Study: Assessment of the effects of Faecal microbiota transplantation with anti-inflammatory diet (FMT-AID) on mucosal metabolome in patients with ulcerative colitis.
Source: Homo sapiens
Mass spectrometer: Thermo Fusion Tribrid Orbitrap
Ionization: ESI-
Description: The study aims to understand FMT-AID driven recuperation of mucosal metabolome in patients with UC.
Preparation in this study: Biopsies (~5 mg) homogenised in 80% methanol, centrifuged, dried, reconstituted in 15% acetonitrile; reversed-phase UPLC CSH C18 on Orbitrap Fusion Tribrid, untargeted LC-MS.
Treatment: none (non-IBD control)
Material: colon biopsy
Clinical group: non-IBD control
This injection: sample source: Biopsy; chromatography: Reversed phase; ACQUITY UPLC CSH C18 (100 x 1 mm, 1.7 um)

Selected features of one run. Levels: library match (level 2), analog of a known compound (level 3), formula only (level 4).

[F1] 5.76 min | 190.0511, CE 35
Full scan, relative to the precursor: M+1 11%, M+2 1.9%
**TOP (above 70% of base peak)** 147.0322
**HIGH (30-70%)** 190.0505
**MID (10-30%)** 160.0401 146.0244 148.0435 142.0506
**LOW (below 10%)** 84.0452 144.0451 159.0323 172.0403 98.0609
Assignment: Ion formula C10H8NO3-; adduct and structure open. Confidence 1.00.
Assigned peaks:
190.0505 C10H8NO3- precursor
172.0403 C10H6NO2- (H2O lost)
160.0401 C9H6NO2- (CH2O lost)
147.0322 C8H5NO2-•
144.0451 C9H6NO- (CH2O2 lost)

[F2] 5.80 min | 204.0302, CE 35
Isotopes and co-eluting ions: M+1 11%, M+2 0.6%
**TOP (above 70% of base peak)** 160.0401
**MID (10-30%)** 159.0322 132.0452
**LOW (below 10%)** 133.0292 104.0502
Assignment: Ion C10H6NO4-, likely [M-H]- of C10H7NO4; structure open. Confidence 0.99.
Assigned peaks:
160.0401 C9H6NO2- (CO2 lost)
159.0322 C9H5NO2-•
133.0292 C8H5O2- (C2HNO2 lost)
132.0452 C8H6NO- (C2O3 lost)
104.0502 C7H6N- (C3O4 lost)

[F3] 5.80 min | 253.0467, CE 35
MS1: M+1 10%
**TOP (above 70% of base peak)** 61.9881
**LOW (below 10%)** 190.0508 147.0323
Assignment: Ion formula C10H9N2O6-; adduct and structure open. Confidence 0.99.

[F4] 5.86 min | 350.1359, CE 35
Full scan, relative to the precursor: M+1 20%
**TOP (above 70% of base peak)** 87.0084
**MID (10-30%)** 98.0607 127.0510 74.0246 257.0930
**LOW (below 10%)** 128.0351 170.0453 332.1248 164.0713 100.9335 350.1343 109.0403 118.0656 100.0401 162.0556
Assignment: Ion C16H20N3O6-, likely [M-H]- of C16H21N3O6; structure open. Confidence 0.96.
Ranked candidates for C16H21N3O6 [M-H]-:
Glu-Phe-Gly, NC(CCC(=O)O)C(=O)NC(Cc1ccccc1)C(=O)NCC(=O)O, p=13%
something else, p=87%
Assigned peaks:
350.1343 C16H20N3O6- precursor
332.1248 C16H18N3O5- (H2O lost)
257.0930 C14H13N2O3- (C2H7NO3 lost)
170.0453 C7H8NO4- (C9H12N2O2 lost)
164.0713 C9H10NO2- (C7H10N2O4 lost)
162.0556 C9H8NO2- (C7H12N2O4 lost)
128.0351 C5H6NO3-
127.0510 C5H7N2O2-
118.0656 C8H8N-
109.0403 C5H5N2O-
100.0401 C4H6NO2-
98.0607 C5H8NO-
87.0084 C3H3O3-
74.0246 C2H4NO2-

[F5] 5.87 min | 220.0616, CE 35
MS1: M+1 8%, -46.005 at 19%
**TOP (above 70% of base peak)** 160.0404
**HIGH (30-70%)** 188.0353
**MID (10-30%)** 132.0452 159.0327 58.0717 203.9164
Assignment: Ion formula C11H10NO4-; adduct and structure open. Confidence 1.00.
Assigned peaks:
188.0353 C10H6NO3- (CH4O lost)
160.0404 C9H6NO2- (C2H4O2 lost)
159.0327 C9H5NO2-•
132.0452 C8H6NO- (C3H4O3 lost)

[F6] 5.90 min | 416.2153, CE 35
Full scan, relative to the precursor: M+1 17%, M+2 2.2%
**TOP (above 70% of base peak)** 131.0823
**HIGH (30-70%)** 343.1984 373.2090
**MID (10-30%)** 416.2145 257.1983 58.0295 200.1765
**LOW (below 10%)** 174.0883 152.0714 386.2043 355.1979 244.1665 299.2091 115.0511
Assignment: Ion C17H30N5O7-, likely [M-H]- of C17H31N5O7; structure open. Likely class: Polypeptides. Confidence 0.99.
Assigned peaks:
416.2145 C17H30N5O7- precursor
386.2043 C16H28N5O6- (CH2O lost)
373.2090 C16H29N4O6- (HNCO lost)
355.1979 C16H27N4O5- (CH3NO2 lost)
343.1984 C15H27N4O5- (C2H3NO2 lost)
257.1983 C12H25N4O2- (C5H5NO5 lost)
244.1665 C11H22N3O3- (C6H8N2O4 lost)
200.1765 C10H22N3O-
174.0883 C6H12N3O3-
152.0714 C8H10NO2-
131.0823 C5H11N2O2-
115.0511 C4H7N2O2-
58.0295 C2H4NO-

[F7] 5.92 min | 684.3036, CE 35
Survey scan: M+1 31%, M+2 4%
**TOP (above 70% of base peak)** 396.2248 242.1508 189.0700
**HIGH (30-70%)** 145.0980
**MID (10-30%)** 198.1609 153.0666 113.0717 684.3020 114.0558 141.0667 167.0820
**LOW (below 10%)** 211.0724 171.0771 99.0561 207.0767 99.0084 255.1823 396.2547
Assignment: Ion C29H46N7O10S-, likely [M-H]- of C29H47N7O10S; structure open. Likely class: Polypeptides. Confidence 0.93.
Ranked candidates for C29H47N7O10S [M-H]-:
CSCCC(NC(C)=O)C(=O)NC(CC(=O)O)C(=O)N1CCCC1C(=O)NCC(=O)N1CCCC1C(=O)NC(CCCCN)C(=O)O (in silico), p=19%
something else, p=81%
Assigned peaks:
684.3020 C29H46N7O10S- precursor
396.2248 C18H30N5O5-
255.1823 C12H23N4O2-
242.1508 C11H20N3O3-
207.0767 C10H11N2O3-
198.1609 C10H20N3O-
171.0771 C7H11N2O3-
167.0820 C8H11N2O2-
153.0666 C7H9N2O2-
145.0980 C6H13N2O2-
141.0667 C6H9N2O2-
114.0558 C5H8NO2-
113.0717 C5H9N2O-
99.0561 C4H7N2O-
99.0084 C4H3O3-

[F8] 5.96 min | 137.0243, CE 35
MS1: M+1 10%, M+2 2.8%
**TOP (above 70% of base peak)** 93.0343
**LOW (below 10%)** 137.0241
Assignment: Ion formula C7H5O3-; adduct and structure open. Confidence 0.95.
Ranked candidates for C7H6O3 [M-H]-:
Salicylic acid, O=C(O)c1ccccc1O, p=8%
4-Hydroxybenzoic acid, O=C(O)c1ccc(O)cc1, p=6%
7-oxabicyclo[4.1.0]hepta-2,4-diene-2-carboxylic acid, O=C(O)C1=CC=CC2OC12, p=6%
3-hydroxybenzoic acid, O=C(O)c1cccc(O)c1, p=4%
something else, p=76%
Assigned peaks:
137.0241 C7H5O3- precursor
93.0343 C6H5O- (CO2 lost)

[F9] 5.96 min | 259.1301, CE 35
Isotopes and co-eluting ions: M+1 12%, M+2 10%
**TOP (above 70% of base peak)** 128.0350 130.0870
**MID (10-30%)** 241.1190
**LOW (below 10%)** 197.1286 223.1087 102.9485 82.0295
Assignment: C11H20N2O5, seen as [M-H]-. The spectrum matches gamma-Glutamylleucine, CC(C)CC(N=C(O)CCC(N)C(=O)O)C(=O)O (MSI level 2). Isomers are not excluded. Belongs to Organic acids and derivatives > Carboxylic acids and derivatives.
Assigned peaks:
241.1190 C11H17N2O4- (H2O lost)
223.1087 C11H15N2O3- (2 H2O lost)
197.1286 C10H17N2O2- (CH2O3 lost)
130.0870 C6H12NO2- (C5H7NO3 lost)
128.0350 C5H6NO3- (C6H13NO2 lost)
82.0295 C4H4NO- (C7H15NO4 lost)

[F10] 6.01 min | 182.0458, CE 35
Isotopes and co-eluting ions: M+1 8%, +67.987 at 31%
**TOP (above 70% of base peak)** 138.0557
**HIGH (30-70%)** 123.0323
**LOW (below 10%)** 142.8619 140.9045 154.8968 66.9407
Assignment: Ion C8H8NO4-, likely [M-H]- of C8H9NO4; structure open. Confidence 0.99.
Ranked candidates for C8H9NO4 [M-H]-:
Dihydroxyphenylglycine, NC(C(=O)O)c1cc(O)cc(O)c1, p=33%
5-Methoxy-3-hydroxyanthranilate, COc1cc(O)c(N)c(C(=O)O)c1, p=4%
something else, p=63%
Assigned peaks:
138.0557 C7H8NO2- (CO2 lost)
123.0323 C6H5NO2-•

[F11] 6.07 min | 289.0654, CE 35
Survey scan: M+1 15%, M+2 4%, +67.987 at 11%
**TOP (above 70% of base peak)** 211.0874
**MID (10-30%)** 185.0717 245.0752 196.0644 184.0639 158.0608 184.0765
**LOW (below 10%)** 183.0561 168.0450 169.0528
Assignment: Ion formula C14H13N2O3S-; adduct and structure open. Confidence 0.99.
Assigned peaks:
245.0752 C13H13N2OS- (CO2 lost)
211.0874 C13H11N2O- (CH2O2S lost)
196.0644 C12H8N2O-•
185.0717 C11H9N2O- (C3H4O2S lost)
184.0765 C12H10NO- (C2H3NO2S lost)
184.0639 C11H8N2O-•
183.0561 C11H7N2O- (C3H6O2S lost)
168.0450 C11H6NO- (C3H7NO2S lost)
158.0608 C10H8NO- (C4H5NO2S lost)

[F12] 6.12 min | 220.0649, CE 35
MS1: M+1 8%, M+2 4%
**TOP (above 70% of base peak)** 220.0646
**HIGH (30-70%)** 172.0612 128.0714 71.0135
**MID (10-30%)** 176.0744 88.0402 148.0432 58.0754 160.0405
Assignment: Ion formula C8H14NO4S-; adduct and structure open. Likely class: Carboxylic acids and derivatives. Confidence 1.00.
Assigned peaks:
220.0646 C8H14NO4S- precursor
176.0744 C7H14NO2S- (CO2 lost)
172.0612 C7H10NO4- (CH4S lost)
148.0432 C5H10NO2S- (C3H4O2 lost)
128.0714 C6H10NO2- (C2H4O2S lost)
88.0402 C3H6NO2- (C5H8O2S lost)
71.0135 C3H3O2- (C5H11NO2S lost)

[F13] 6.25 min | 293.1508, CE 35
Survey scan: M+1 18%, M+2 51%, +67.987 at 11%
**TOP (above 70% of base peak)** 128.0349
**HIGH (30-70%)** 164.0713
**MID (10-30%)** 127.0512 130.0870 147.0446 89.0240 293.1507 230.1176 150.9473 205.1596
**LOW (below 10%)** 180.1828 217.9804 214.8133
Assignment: Ion formula probably C15H21N2O4-. Likely class: Carboxylic acids and derivatives. Confidence 0.76.
Assigned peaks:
293.1507 C15H21N2O4- precursor
230.1176 C14H16NO2- (CH5NO2 lost)
205.1596 C14H21O- (CN2O3 lost)
164.0713 C9H10NO2- (C6H11NO2 lost)
147.0446 C9H7O2- (C6H14N2O2 lost)
130.0870 C6H12NO2- (C9H9NO2 lost)
128.0349 C5H6NO3- (C10H15NO lost)
127.0512 C5H7N2O2- (C10H14O2 lost)
89.0240 C3H5O3-

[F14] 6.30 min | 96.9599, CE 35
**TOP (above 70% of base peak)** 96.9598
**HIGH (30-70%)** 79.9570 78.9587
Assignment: Ion formula HO4S-; adduct and structure open. May be an in-source fragment. Confidence 0.95.

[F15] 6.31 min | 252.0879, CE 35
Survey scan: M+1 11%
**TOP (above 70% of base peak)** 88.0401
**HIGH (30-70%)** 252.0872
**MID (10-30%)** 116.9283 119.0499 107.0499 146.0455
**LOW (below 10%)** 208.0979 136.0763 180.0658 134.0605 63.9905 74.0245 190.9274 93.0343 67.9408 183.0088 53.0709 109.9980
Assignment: Tentative: N-Lactoyl-tyrosine (N-Lac-Tyr) (C12H15NO5, [M-H]-), N(=C(O)C(C)O)C(Cc1ccc(O)cc1)C(=O)O, or a close isomer. Belongs to Organic acids and derivatives > Carboxylic acids and derivatives.
Assigned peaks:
252.0872 C12H14NO5- precursor
208.0979 C11H14NO3- (CO2 lost)
180.0658 C9H10NO3- (C3H4O2 lost)
146.0455 C5H8NO4- (C7H6O lost)
136.0763 C8H10NO- (C4H4O4 lost)
134.0605 C8H8NO- (C4H6O4 lost)
119.0499 C8H7O- (C4H7NO4 lost)
107.0499 C7H7O- (C5H7NO4 lost)
93.0343 C6H5O- (C6H9NO4 lost)
88.0401 C3H6NO2- (C9H8O3 lost)
74.0245 C2H4NO2- (C10H10O3 lost)

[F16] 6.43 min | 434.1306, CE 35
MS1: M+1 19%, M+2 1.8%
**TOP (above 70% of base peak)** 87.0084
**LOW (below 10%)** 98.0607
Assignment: Ion formula probably C17H24NO12-. Confidence 0.72.
Ranked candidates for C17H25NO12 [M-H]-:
CC(=O)NC1C(O)CC(O)(C(=O)O)OC1C(OC(C)=O)C(COC(C)=O)OC(C)=O, p=33%
something else, p=67%
Assigned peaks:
98.0607 C5H8NO-
87.0084 C3H3O3-

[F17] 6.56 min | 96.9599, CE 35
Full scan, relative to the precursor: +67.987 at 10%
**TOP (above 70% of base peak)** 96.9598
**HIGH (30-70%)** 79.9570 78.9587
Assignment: Unassigned.

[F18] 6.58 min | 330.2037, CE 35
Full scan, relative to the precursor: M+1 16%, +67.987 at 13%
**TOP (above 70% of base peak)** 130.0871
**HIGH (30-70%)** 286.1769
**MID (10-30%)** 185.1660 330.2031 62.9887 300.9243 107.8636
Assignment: Ion formula C15H28N3O5-; adduct and structure open. Confidence 0.93.
Ranked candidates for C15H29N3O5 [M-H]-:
Thr-Val-Leu, CC(C)CC(NC(=O)C(NC(=O)C(N)C(C)O)C(C)C)C(=O)O, p=42%
Thr-Val-Ile, CCC(C)C(NC(=O)C(NC(=O)C(N)C(C)O)C(C)C)C(=O)O, p=9%
Val-Thr-Leu, CC(C)CC(NC(=O)C(NC(=O)C(N)C(C)C)C(C)O)C(=O)O, p=8%
Ser-Ile-Ile, CCC(C)C(NC(=O)C(NC(=O)C(N)CO)C(C)CC)C(=O)O, p=4%
Val-Thr-Ile, CCC(C)C(NC(=O)C(NC(=O)C(N)C(C)C)C(C)O)C(=O)O, p=4%
something else, p=33%
Assigned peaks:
330.2031 C15H28N3O5- precursor
286.1769 C13H24N3O4- (C2H4O lost)
185.1660 C10H21N2O- (C5H7NO4 lost)
130.0871 C6H12NO2-

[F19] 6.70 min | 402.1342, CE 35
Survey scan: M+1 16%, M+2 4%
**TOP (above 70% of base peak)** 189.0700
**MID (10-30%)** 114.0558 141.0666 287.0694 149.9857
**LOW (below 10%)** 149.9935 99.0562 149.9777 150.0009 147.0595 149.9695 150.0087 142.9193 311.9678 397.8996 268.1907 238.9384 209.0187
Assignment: Ion C16H24N3O7S-, likely [M-H]- of C16H25N3O7S; structure open. Likely class: Carboxylic acids and derivatives. Confidence 0.94.
Ranked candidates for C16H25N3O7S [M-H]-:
CSCCC(NC(C)=O)C(=O)NC(CC(=O)O)C(=O)N1CCCC1C(=O)O (in silico), p=23%
something else, p=77%
Assigned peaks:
287.0694 C11H15N2O5S- (C5H9NO2 lost)
150.0009 C7H4NOS-
149.9857 C3H4NO4S-
147.0595 C5H11N2OS-
141.0666 C6H9N2O2-
114.0558 C5H8NO2-
99.0562 C4H7N2O-

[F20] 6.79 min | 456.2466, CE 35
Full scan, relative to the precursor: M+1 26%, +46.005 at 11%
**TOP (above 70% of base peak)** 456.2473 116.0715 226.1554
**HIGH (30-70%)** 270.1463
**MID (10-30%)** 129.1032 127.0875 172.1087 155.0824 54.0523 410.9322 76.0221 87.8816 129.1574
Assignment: Ion C20H34N5O7-, likely [M-H]- of C20H35N5O7; structure open. Confidence 0.96.
Assigned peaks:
456.2473 C20H34N5O7- precursor
270.1463 C14H22O5-•
226.1554 C11H20N3O2-
172.1087 C7H14N3O2-
155.0824 C7H11N2O2-
129.1032 C6H13N2O-
127.0875 C6H11N2O-
116.0715 C5H10NO2-

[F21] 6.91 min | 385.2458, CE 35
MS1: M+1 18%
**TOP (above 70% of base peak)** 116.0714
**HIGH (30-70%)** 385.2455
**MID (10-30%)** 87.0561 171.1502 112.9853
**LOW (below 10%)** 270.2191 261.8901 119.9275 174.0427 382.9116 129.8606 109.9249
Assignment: Ion C18H33N4O5-, likely [M-H]- of C18H34N4O5; structure open. Likely class: Polypeptides. Confidence 0.98.
Ranked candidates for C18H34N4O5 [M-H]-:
CC(N)C(=O)NC(C(=O)NC(C(=O)NC(C(=O)O)C(C)C)C(C)C)C(C)C (in silico), p=22%
something else, p=78%
Assigned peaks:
385.2455 C18H33N4O5- precursor
171.1502 C9H19N2O-
116.0714 C5H10NO2-
87.0561 C3H7N2O-

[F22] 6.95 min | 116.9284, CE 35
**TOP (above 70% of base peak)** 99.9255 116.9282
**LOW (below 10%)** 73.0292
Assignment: Unassigned.

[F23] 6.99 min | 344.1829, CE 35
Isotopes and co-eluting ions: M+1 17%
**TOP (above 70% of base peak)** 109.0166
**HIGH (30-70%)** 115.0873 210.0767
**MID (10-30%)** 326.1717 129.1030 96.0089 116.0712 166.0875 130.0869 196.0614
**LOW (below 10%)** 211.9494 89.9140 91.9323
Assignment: Ion C15H26N3O6-, likely [M-H]- of C15H27N3O6; structure open. Likely class: Polypeptides. Confidence 0.99.
Assigned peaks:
326.1717 C15H24N3O5- (H2O lost)
210.0767 C10H12NO4- (C5H14N2O2 lost)
196.0614 C9H10NO4- (C6H16N2O2 lost)
166.0875 C9H12NO2- (C6H14N2O4 lost)
130.0869 C6H12NO2-
129.1030 C6H13N2O-
116.0712 C5H10NO2-
115.0873 C5H11N2O-
109.0166 C5H3NO2-•
96.0089 C4H2NO2-

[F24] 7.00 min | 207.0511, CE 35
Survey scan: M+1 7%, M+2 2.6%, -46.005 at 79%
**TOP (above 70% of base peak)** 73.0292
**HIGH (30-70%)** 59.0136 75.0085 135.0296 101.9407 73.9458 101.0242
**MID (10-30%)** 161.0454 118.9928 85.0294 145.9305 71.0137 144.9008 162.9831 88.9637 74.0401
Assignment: Ion formula C7H11O7-; adduct and structure open. Confidence 0.99.
Assigned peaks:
161.0454 C6H9O5- (CH2O2 lost)
135.0296 C4H7O5- (C3H4O2 lost)
101.0242 C4H5O3- (C3H6O4 lost)
85.0294 C4H5O2- (C3H6O5 lost)
75.0085 C2H3O3- (C5H8O4 lost)
73.0292 C3H5O2- (C4H6O5 lost)
71.0137 C3H3O2- (C4H8O5 lost)
59.0136 C2H3O2- (C5H8O5 lost)

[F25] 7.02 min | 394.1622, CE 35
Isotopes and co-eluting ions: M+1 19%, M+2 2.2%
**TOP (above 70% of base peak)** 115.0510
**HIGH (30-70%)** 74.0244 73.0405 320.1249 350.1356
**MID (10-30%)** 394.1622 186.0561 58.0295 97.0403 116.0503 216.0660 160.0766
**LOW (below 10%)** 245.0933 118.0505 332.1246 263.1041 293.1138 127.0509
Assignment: Ion formula C18H24N3O7-; adduct and structure open. Likely class: Polypeptides. Confidence 1.00.
Assigned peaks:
394.1622 C18H24N3O7- precursor
350.1356 C16H20N3O6- (C2H4O lost)
332.1246 C16H18N3O5- (C2H6O2 lost)
320.1249 C15H18N3O5- (C3H6O2 lost)
293.1138 C14H17N2O5- (C4H7NO2 lost)
263.1041 C13H15N2O4- (C5H9NO3 lost)
245.0933 C13H13N2O3- (C5H11NO4 lost)
216.0660 C12H10NO3- (C6H14N2O4 lost)
186.0561 C11H8NO2-
160.0766 C10H10NO-
127.0509 C5H7N2O2-
118.0505 C4H8NO3-
116.0503 C8H6N-
115.0510 C4H7N2O2-
97.0403 C4H5N2O-
74.0244 C2H4NO2-
73.0405 C2H5N2O-
58.0295 C2H4NO-

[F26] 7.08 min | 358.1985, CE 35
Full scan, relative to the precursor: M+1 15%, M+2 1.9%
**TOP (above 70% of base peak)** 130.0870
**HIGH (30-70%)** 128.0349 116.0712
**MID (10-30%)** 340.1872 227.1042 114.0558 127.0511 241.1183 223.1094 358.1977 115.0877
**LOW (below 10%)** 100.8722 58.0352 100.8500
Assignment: Ion C16H28N3O6-, likely [M-H]- of C16H29N3O6; structure open. Confidence 1.00.
Ranked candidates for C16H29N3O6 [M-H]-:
Val-Glu-Ile, CCC(C)C(NC(=O)C(CCC(=O)O)NC(=O)C(N)C(C)C)C(=O)O, p=9%
Val-Glu-Leu, CC(C)CC(NC(=O)C(CCC(=O)O)NC(=O)C(N)C(C)C)C(=O)O, p=7%
something else, p=84%
Assigned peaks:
358.1977 C16H28N3O6- precursor
340.1872 C16H26N3O5- (H2O lost)
241.1183 C11H17N2O4- (C5H11NO2 lost)
227.1042 C10H15N2O4- (C6H13NO2 lost)
130.0870 C6H12NO2-
128.0349 C5H6NO3-
127.0511 C5H7N2O2-
116.0712 C5H10NO2-
115.0877 C5H11N2O-
114.0558 C5H8NO2-

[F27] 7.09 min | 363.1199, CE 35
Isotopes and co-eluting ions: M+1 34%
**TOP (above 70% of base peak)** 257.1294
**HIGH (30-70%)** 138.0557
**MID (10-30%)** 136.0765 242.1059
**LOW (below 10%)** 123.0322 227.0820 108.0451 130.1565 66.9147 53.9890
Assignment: Ion formula probably C17H19N2O7-. Confidence 0.57.
Assigned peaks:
257.1294 C15H17N2O2- (C2H2O5 lost)
242.1059 C14H14N2O2-•
227.0820 C13H11N2O2- (C4H8O5 lost)
138.0557 C7H8NO2-
136.0765 C8H10NO-
108.0451 C6H6NO-

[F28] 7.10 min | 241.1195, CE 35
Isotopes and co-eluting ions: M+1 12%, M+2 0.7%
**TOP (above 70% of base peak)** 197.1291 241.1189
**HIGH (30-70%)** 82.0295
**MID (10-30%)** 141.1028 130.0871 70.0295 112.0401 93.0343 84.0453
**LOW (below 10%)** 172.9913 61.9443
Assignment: Ion C11H17N2O4-, likely [M-H]- of C11H18N2O4; structure open. Likely class: Carboxylic acids and derivatives. Confidence 0.96.
Ranked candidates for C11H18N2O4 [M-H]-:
Pyroglutamylleucine, CC(C)CC(NC(=O)C1CCC(=O)N1)C(=O)O, p=41%
PyroglutamylIsoleucine, CCC(C)C(NC(=O)C1CCC(=O)N1)C(=O)O, p=28%
2-[(5-oxopyrrolidine-2-carbonyl)amino]hexanoic acid, CCCCC(NC(=O)C1CCC(=O)N1)C(=O)O, p=5%
something else, p=26%
Assigned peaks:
241.1189 C11H17N2O4- precursor
197.1291 C10H17N2O2- (CO2 lost)
141.1028 C7H13N2O- (C4H4O3 lost)
130.0871 C6H12NO2- (C5H5NO2 lost)
112.0401 C5H6NO2- (C6H11NO2 lost)
93.0343 C6H5O- (C5H12N2O3 lost)
84.0453 C4H6NO- (C7H11NO3 lost)
82.0295 C4H4NO- (C7H13NO3 lost)
70.0295 C3H4NO- (C8H13NO3 lost)

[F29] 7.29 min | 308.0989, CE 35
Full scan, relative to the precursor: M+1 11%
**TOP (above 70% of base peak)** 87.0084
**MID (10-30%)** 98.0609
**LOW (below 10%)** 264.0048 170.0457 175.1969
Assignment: Ion formula C11H18NO9-; adduct and structure open. Likely class: Organooxygen compounds. Confidence 1.00.
Assigned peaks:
170.0457 C7H8NO4- (C4H10O5 lost)
98.0609 C5H8NO-
87.0084 C3H3O3-
